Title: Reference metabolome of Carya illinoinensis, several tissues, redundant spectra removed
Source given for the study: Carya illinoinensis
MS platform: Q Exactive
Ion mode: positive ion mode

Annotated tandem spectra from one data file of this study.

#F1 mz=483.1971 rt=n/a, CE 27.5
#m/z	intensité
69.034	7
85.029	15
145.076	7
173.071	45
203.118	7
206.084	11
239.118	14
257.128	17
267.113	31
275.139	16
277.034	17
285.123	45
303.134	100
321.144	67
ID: Likely formula C22H30N2O10 ([M+H]+, ion C22H31N2O10+). Confidence 0.95.
Peaks:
321.144 C16H21N2O5+
303.134 C16H19N2O4+
285.123 C16H17N2O3+
277.034 C13H9O7+
275.139 C15H19N2O3+
257.128 C15H17N2O2+
239.118 C15H15N2O+
206.084 C14H10N2+•
203.118 C12H15N2O+
173.071 C10H9N2O+
145.076 C9H9N2+
85.029 C4H5O2+
69.034 C4H5O+

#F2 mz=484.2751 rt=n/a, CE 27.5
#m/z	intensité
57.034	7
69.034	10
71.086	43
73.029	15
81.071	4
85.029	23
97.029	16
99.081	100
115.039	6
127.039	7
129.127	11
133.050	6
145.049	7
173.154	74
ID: Likely formula C21H38O11 ([M+NH4]+, ion C21H42NO11+). Confidence 0.97.
Peaks:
173.154 C10H21O2+
145.049 C6H9O4+
133.050 C5H9O4+
129.127 C8H17O+
127.039 C6H7O3+
115.039 C5H7O3+
99.081 C6H11O+
97.029 C5H5O2+
85.029 C4H5O2+
81.071 C6H9+
73.029 C3H5O2+
71.086 C5H11+
69.034 C4H5O+
57.034 C3H5O+

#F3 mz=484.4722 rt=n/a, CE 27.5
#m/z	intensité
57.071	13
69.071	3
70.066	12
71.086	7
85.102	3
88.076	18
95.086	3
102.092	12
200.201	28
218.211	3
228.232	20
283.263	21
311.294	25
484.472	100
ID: Composition C30H62NO3+; not identified further. Confidence 0.97.
Peaks:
484.472 C30H62NO3+ precursor
311.294 C20H39O2+
283.263 C18H35O2+
228.232 C14H30NO+
218.211 C12H28NO2+
200.201 C12H26NO+
95.086 C7H11+
85.102 C6H13+
71.086 C5H11+
69.071 C5H9+
57.071 C4H9+

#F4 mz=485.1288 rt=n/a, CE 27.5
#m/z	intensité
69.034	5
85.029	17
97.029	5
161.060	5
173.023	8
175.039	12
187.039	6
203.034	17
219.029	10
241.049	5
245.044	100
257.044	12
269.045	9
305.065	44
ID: Likely formula C21H24O13 ([M+H]+, ion C21H25O13+). Confidence 0.82.
Peaks:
305.065 C15H13O7+
257.044 C14H9O5+
245.044 C13H9O5+
241.049 C14H9O4+
219.029 C11H7O5+
203.034 C11H7O4+
187.039 C11H7O3+
175.039 C10H7O3+
161.060 C10H9O2+
97.029 C5H5O2+
85.029 C4H5O2+
69.034 C4H5O+

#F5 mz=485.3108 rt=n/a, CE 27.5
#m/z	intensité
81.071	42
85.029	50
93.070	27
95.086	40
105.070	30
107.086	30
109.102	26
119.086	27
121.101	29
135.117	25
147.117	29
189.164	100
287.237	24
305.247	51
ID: Likely formula C26H44O8 ([M+H]+, ion C26H45O8+). Confidence 0.95.
Peaks:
305.247 C20H33O2+
287.237 C20H31O+
189.164 C14H21+
147.117 C11H15+
135.117 C10H15+
121.101 C9H13+
119.086 C9H11+
109.102 C8H13+
107.086 C8H11+
105.070 C8H9+
95.086 C7H11+
93.070 C7H9+
85.029 C4H5O2+
81.071 C6H9+

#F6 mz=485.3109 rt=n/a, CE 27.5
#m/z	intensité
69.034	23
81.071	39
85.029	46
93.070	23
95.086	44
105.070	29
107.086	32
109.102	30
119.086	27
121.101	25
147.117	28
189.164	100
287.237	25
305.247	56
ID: Likely formula C26H44O8 ([M+H]+, ion C26H45O8+). Confidence 0.95.
Peaks:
305.247 C20H33O2+
287.237 C20H31O+
189.164 C14H21+
147.117 C11H15+
121.101 C9H13+
119.086 C9H11+
109.102 C8H13+
107.086 C8H11+
105.070 C8H9+
95.086 C7H11+
93.070 C7H9+
85.029 C4H5O2+
81.071 C6H9+
69.034 C4H5O+

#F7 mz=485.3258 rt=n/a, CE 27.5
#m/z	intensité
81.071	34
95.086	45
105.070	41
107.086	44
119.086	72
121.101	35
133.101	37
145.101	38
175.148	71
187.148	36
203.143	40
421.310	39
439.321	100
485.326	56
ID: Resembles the [M+H-H2O]+ spectrum of Asiatic Acid (CC1CCC2(C(=O)O)CCC3(C)C(=CCC4C5(C)CC(O)C(O)C(C)(CO)C5CCC43C)C2C1C, m/z 471.3469); the precursor differs by +O -H2. That gives C30H45O5+. Likely change: CH2 oxidized to a carbonyl. The formula is firmer than the structure.
Peaks:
485.326 C30H45O5+ precursor
439.321 C29H43O3+ (CH2O2 lost)
421.310 C29H41O2+ (CH2O2 + H2O lost)
203.143 C14H19O+
187.148 C14H19+
175.148 C13H19+
145.101 C11H13+
133.101 C10H13+
121.101 C9H13+
119.086 C9H11+
107.086 C8H11+
105.070 C8H9+
95.086 C7H11+
81.071 C6H9+

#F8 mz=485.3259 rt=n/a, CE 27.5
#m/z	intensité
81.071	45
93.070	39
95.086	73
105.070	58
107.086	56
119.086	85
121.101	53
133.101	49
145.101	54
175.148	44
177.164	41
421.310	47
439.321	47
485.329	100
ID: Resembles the [M+H-H2O]+ spectrum of enoxolone (CC1(C(=O)O)CCC2(C)CCC3(C)C(=CC(=O)C4C5(C)CCC(O)C(C)(C)C5CCC43C)C2C1, m/z 453.3363); the precursor differs by +O2. That gives C30H45O5+. Reads as two more oxygens. The formula is firmer than the structure.
Peaks:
485.329 C30H45O5+ precursor
439.321 C29H43O3+ (CH2O2 lost)
175.148 C13H19+
145.101 C11H13+
133.101 C10H13+
121.101 C9H13+
119.086 C9H11+
107.086 C8H11+
105.070 C8H9+
95.086 C7H11+
93.070 C7H9+
81.071 C6H9+
